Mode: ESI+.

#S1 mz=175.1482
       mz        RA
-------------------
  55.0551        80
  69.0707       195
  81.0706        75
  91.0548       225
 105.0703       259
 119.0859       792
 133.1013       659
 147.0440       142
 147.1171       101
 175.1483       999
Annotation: Ion formula C13H19+; adduct and structure open. Energy setting: 27.5.
Candidates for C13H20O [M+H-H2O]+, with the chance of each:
- 2,5,5-trimethyl-1,3,6,7-tetrahydronaphthalen-2-ol, CC1(O)CC=C2C(=CCCC2(C)C)C1 0.12
- CC1=CC2=CC(O)CC(C)(C)C2CC1 (in silico) 0.03
- something else 0.85

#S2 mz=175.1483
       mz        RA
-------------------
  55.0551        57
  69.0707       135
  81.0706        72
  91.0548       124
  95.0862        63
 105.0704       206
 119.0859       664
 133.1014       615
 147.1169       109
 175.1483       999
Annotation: Ion formula C13H19+; adduct and structure open. Energy setting: 27.5.
Candidates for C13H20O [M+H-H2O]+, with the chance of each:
- 2,5,5-trimethyl-1,3,6,7-tetrahydronaphthalen-2-ol, CC1(O)CC=C2C(=CCCC2(C)C)C1 0.12
- CC1=CC2=CC(O)CC(C)(C)C2CC1 (in silico) 0.03
- something else 0.85

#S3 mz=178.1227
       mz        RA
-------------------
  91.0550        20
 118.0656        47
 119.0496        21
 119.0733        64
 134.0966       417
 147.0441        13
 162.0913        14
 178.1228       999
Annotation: Likely formula C11H15NO ([M+H]+, ion C11H16NO+). Energy setting: 27.5.

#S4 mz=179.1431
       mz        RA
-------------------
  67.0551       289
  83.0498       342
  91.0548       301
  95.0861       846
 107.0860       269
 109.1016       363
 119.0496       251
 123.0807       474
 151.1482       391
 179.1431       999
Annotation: Ion formula C12H19O+; adduct and structure open. Energy setting: 27.5.

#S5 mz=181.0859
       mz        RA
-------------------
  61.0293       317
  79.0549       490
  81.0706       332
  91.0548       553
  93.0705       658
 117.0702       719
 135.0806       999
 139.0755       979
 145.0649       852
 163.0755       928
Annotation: Likely formula C10H12O3 ([M+H]+, ion C10H13O3+). Energy setting: 27.5.

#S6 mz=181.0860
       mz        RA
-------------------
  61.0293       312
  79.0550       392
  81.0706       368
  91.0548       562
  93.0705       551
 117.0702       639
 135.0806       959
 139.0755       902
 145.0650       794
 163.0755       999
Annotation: Likely formula C10H12O3 ([M+H]+, ion C10H13O3+). Energy setting: 27.5.

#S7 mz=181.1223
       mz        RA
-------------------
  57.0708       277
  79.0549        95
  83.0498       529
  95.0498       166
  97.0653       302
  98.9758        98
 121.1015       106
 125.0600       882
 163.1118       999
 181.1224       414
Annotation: Ion formula C11H17O2+; adduct and structure open. Energy setting: 27.5.

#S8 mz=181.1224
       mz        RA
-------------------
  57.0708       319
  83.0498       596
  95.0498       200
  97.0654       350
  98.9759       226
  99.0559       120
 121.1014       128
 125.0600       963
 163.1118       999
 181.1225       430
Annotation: Likely formula C11H16O2 ([M+H]+, ion C11H17O2+). Energy setting: 27.5.

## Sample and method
Source given for the study: Gardenia jasminoides
Mass spectrometer: Q Exactive
Data set: Reference metabolome of Gardenia jasminoides, several tissues, redundant spectra removed
